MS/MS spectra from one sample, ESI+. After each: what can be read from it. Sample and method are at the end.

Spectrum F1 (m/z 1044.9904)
	1044.9951 Th, 1000 (C67H130NO6+ precursor)
	661.6165 Th, 124 (C43H81O4+)
	745.7119 Th, 102 (C49H93O4+)
	771.7283 Th, 82 (C51H95O4+)
	717.6805 Th, 58 (C47H89O4+)
	633.5862 Th, 49 (C41H77O4+)
	689.6468 Th, 41 (C45H85O4+)
	687.6328 Th, 33 (C45H83O4+)
	659.5997 Th, 30 (C43H79O4+)
	577.5225 Th, 30 (C37H69O4+)
	605.5530 Th, 29 (C39H73O4+)
	743.6949 Th, 26 (C49H91O4+)
	715.6633 Th, 23 (C47H87O4+)
	1027.9707 Th, 16 (C67H127O6+ loss of NH3)
What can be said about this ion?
Tentative composition C67H130NO6+. Retention 12.1 min.

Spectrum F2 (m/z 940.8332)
	940.8392 Th, 1000 (C60H110NO6+ precursor)
	591.5410 Th, 134 (C41H69NO+•)
	923.8102 Th, 106 (C60H107O6+ loss of NH3)
	882.7624 Th, 87 (C56H100NO6+ loss of C4H10)
	653.5566 Th, 81 (C43H73O4+)
	641.5518 Th, 70 (C42H73O4+)
	643.5646 Th, 45 (C42H75O4+)
	619.5679 Th, 35 (C40H75O4+)
	627.5326 Th, 28 (C41H71O4+)
	667.5748 Th, 25
	617.5565 Th, 23 (C40H73O4+)
	599.5084 Th, 18 (C39H67O4+)
	593.5466 Th, 15
	315.2752 Th, 14
What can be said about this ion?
Composition C60H110NO6+; not identified further. Class: Glycerolipids. Retention 10.6 min.

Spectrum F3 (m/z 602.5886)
	602.5906 Th, 1000 (C40H76NO2+ precursor)
	262.2534 Th, 435 (C18H32N+)
	264.2689 Th, 97 (C18H34N+)
	280.2647 Th, 89 (C18H34NO+)
	584.5789 Th, 64 (C40H74NO+ loss of H2O)
	250.2507 Th, 25
	95.0864 Th, 14
	121.1028 Th, 12
	252.2667 Th, 12
	109.1020 Th, 12
	236.2362 Th, 11
	282.3011 Th, 10
	265.2491 Th, 9
	263.2307 Th, 9
Annotation?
Composition C40H76NO2+; not identified further. Class: Fatty Acyls. Retention 10.1 min.

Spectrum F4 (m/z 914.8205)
	914.8212 Th, 1000 (C58H108NO6+ precursor)
	577.5198 Th, 418 (C37H69O4+)
	603.5340 Th, 402 (C39H71O4+)
	575.5034 Th, 295 (C37H67O4+)
	579.5345 Th, 269 (C37H71O4+)
	593.5546 Th, 132
	617.5549 Th, 122 (C40H73O4+)
	897.7991 Th, 93 (C58H105O6+ loss of NH3)
	615.5336 Th, 70 (C40H71O4+)
	601.5258 Th, 56
	265.2515 Th, 56 (C18H33O+)
	627.5388 Th, 53 (C41H71O4+)
	896.8867 Th, 51
	565.5200 Th, 42 (C36H69O4+)
Best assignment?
Composition C58H108NO6+; not identified further. Class: Glycerolipids. Retention 10.6 min.

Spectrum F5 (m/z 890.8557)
	591.5724 Th, 1000 (C39H75O3+)
	890.8561 Th, 648 (C57H112NO5+ precursor)
	589.5568 Th, 225 (C39H73O3+)
	593.5901 Th, 182 (C39H77O3+)
	563.5405 Th, 159 (C37H71O3+)
	873.8342 Th, 128 (C57H109O5+ loss of NH3)
	603.5356 Th, 111
	869.7926 Th, 78
	631.5677 Th, 57
	589.7015 Th, 53
	617.5836 Th, 50
	605.5554 Th, 38
	869.8257 Th, 19
	575.5223 Th, 17
Identity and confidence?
Tentative composition C57H112NO5+. Retention 11.1 min.

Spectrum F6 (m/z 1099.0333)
	1099.0441 Th, 1000 (C71H136NO6+ precursor)
	801.7751 Th, 118 (C53H101O4+)
	799.7585 Th, 112 (C53H99O4+)
	603.5383 Th, 89
	797.7412 Th, 55 (C53H97O4+)
	825.7739 Th, 45 (C55H101O4+)
	1082.0178 Th, 33 (C71H133O6+ loss of NH3)
	575.5053 Th, 33
	687.6322 Th, 23 (C45H83O4+)
	713.6487 Th, 22 (C47H85O4+)
	904.7521 Th, 21
	715.6633 Th, 18 (C47H87O4+)
	685.6174 Th, 18 (C45H81O4+)
	577.5219 Th, 11
What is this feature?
Likely formula C71H132O6 ([M+NH4]+, ion C71H136NO6+). Retention 12.6 min.

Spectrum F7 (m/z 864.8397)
	565.5555 Th, 1000 (C37H73O3+)
	864.8413 Th, 902 (C55H110NO5+ precursor)
	563.5431 Th, 564 (C37H71O3+)
	591.5717 Th, 508 (C39H75O3+)
	847.8124 Th, 174 (C55H107O5+ loss of NH3)
	605.5505 Th, 120
	577.5189 Th, 82
	537.5259 Th, 79 (C35H69O3+)
	577.5599 Th, 26
	619.6067 Th, 20
	862.0924 Th, 20
	593.5802 Th, 19
	563.7837 Th, 17
	862.0206 Th, 14
Identity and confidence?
Tentative composition C55H110NO5+. Retention 11.1 min.

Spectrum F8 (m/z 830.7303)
	830.7263 Th, 1000 (C52H96NO6+ precursor)
	533.4543 Th, 243 (C34H61O4+)
	599.5120 Th, 112
	561.4850 Th, 101
	813.6989 Th, 98 (C52H93O6+ loss of NH3)
	601.5204 Th, 97 (C39H69O4+)
	571.4735 Th, 68 (C37H63O4+)
	535.4756 Th, 65 (C34H63O4+)
	589.5236 Th, 39 (C38H69O4+)
	573.4855 Th, 38 (C37H65O4+)
	559.4712 Th, 34 (C36H63O4+)
	813.7260 Th, 30 (C52H95NO5+•)
	585.4838 Th, 29
	557.4456 Th, 20
Identity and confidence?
Composition C52H96NO6+; not identified further. Retention 9.8 min.

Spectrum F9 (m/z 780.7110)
	780.7099 Th, 1000 (C48H94NO6+ precursor)
	507.4431 Th, 234 (C32H59O4+)
	481.4273 Th, 143 (C30H57O4+)
	523.4774 Th, 128 (C33H63O4+)
	521.4597 Th, 115 (C33H61O4+)
	537.5015 Th, 97
	745.6293 Th, 92
	563.4996 Th, 85
	549.4930 Th, 64 (C35H65O4+)
	535.4708 Th, 64 (C34H63O4+)
	591.5358 Th, 56 (C38H71O4+ loss of C10H23NO2)
	509.4585 Th, 53 (C32H61O4+)
	577.5099 Th, 50 (C36H67NO4+•)
	493.4336 Th, 41
Best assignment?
Composition C48H94NO6+; not identified further. Class: Glycerolipids. Retention 10.0 min.

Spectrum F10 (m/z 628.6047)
	628.6046 Th, 1000 (C42H78NO2+ precursor)
	264.2694 Th, 366 (C18H34N+)
	262.2526 Th, 154 (C18H32N+)
	610.5980 Th, 77 (C42H76NO+ loss of H2O)
	282.2819 Th, 52 (C18H36NO+)
	598.5941 Th, 40 (C41H76NO+ loss of CH2O)
	252.2726 Th, 38
	280.2644 Th, 34 (C18H34NO+)
	341.2985 Th, 30
	626.6209 Th, 27
	340.2928 Th, 26
	339.2968 Th, 17
	626.5852 Th, 15
	610.5773 Th, 15
What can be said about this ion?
Fragments are those of a ceramide. Mass fits Cer 42:3;O2, C42H79NO3, as [M+H-H2O]+. Retention 10.1 min.

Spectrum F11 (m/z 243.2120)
	243.2103 Th, 1000 (C18H27+ precursor)
	161.1320 Th, 155 (C12H17+ loss of C6H10)
	147.1173 Th, 120 (C11H15+ loss of C7H12)
	187.1469 Th, 97
	135.1175 Th, 82 (C10H15+ loss of C8H12)
	133.1022 Th, 64 (C10H13+ loss of C8H14)
	121.1018 Th, 59 (C9H13+ loss of C9H14)
	91.0565 Th, 52
	95.0878 Th, 50
	119.0863 Th, 48 (C9H11+ loss of C9H16)
	149.1335 Th, 47 (C11H17+ loss of C7H10)
	93.0711 Th, 47 (C7H9+ loss of C11H18)
	81.0720 Th, 45
	105.0717 Th, 42
What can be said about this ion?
Composition C18H27+; not identified further. Retention 10.5 min.

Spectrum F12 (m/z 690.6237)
	369.3532 Th, 1000 (C27H45+)
	370.1691 Th, 118
	690.6214 Th, 114 (C47H80NO2+ precursor)
	161.1324 Th, 69 (C12H17+)
	147.1169 Th, 59 (C11H15+)
	243.2110 Th, 55 (C18H27+)
	135.1169 Th, 45 (C10H15+)
	175.1479 Th, 40 (C13H19+)
	287.2740 Th, 39
	259.2423 Th, 37
	673.5953 Th, 36
	233.2265 Th, 36
	257.2268 Th, 35
	368.1888 Th, 35
Identity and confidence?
CE 20:4, C47H76O2, [M+NH4]+; cholesteryl ester by its class-specific fragments. Retention 10.5 min.

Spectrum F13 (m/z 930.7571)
	930.7605 Th, 1000 (C60H100NO6+ precursor)
	585.4916 Th, 141 (C38H65O4+)
	609.4945 Th, 140
	671.5020 Th, 44 (C45H67O4+)
	913.7263 Th, 44 (C60H97O6+ loss of NH3)
	299.2578 Th, 36 (C18H35O3+)
	631.5544 Th, 21 (C40H73NO4+•)
	623.5132 Th, 19 (C37H69NO6+•)
	602.5151 Th, 19 (C38H68NO4+)
	927.7891 Th, 18
	625.5402 Th, 18
	583.4720 Th, 16 (C38H63O4+)
	626.5832 Th, 15
	269.2242 Th, 11
Best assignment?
Composition C60H100NO6+; not identified further. Retention 9.9 min.

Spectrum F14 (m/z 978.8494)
	978.8547 Th, 1000 (C63H112NO6+ precursor)
	657.5851 Th, 117 (C43H77O4+)
	961.8269 Th, 117 (C63H109O6+ loss of NH3)
	679.5670 Th, 53 (C45H75O4+)
	629.5513 Th, 52 (C41H73O4+)
	603.5388 Th, 49
	681.5849 Th, 48 (C45H77O4+)
	651.5367 Th, 35 (C43H71O4+)
	623.5070 Th, 27 (C41H67O4+)
	677.5576 Th, 22 (C41H75NO6+•)
	631.5686 Th, 21 (C41H75O4+)
	653.5549 Th, 18 (C43H73O4+)
	655.5692 Th, 15 (C43H75O4+)
	943.7997 Th, 8
Identity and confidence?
Composition C63H112NO6+; not identified further. Class: Glycerolipids. Retention 10.6 min.

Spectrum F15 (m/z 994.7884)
	994.7910 Th, 1000 (C65H104NO6+ precursor)
	673.5229 Th, 125 (C45H69O4+)
	647.5065 Th, 103 (C43H67O4+)
	649.5236 Th, 79
	977.7654 Th, 35 (C65H101O6+ loss of NH3)
	697.5198 Th, 15 (C47H69O4+)
	671.5078 Th, 8 (C45H67O4+)
	387.2888 Th, 8 (C25H39O3+)
	675.5325 Th, 7 (C45H71O4+)
	269.2295 Th, 7
	361.2753 Th, 6 (C23H37O3+)
	203.1782 Th, 6
	313.2505 Th, 6
	991.6335 Th, 5
Identity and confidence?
Composition C65H104NO6+; not identified further. Class: Glycerolipids. Retention 9.9 min.

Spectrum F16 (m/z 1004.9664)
	1004.9642 Th, 1000 (C64H126NO6+ precursor)
	705.6793 Th, 128 (C46H89O4+)
	731.6918 Th, 74 (C48H91O4+)
	605.5528 Th, 73 (C39H73O4+)
	677.6475 Th, 58 (C44H85O4+)
	703.6631 Th, 56 (C46H87O4+)
	717.6788 Th, 43 (C47H89O4+)
	619.5662 Th, 37 (C40H75O4+)
	577.5236 Th, 35 (C37H69O4+)
	633.5818 Th, 34 (C41H77O4+)
	591.5364 Th, 34 (C38H71O4+)
	468.3581 Th, 25
	649.6161 Th, 22 (C42H81O4+)
	661.6168 Th, 21 (C43H81O4+)
Best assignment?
triacylglycerol; TG 61:1; C64H122O6; [M+NH4]+. Retention 11.9 min.

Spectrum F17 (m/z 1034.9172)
	1034.9158 Th, 1000 (C67H120NO6+ precursor)
	689.6504 Th, 141
	687.6317 Th, 107 (C45H83O4+)
	989.8608 Th, 85 (C65H113O6+ loss of C2H7N)
	1017.8959 Th, 44
	649.5225 Th, 21 (C43H69O4+)
	1001.8143 Th, 20
	651.5361 Th, 18 (C43H71O4+)
	985.7855 Th, 18
	737.6521 Th, 18
	623.5080 Th, 16 (C41H67O4+)
	1017.8602 Th, 15
	761.6555 Th, 14
	735.6416 Th, 13
Identity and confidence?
Composition C67H120NO6+; not identified further. Retention 11.2 min.

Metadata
Sample origin: Rattus norvegicus
Study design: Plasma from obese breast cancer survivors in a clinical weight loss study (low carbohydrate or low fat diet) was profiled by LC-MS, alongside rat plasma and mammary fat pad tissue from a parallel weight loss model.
Material: plasma
Method: QTOF positive mode
Title: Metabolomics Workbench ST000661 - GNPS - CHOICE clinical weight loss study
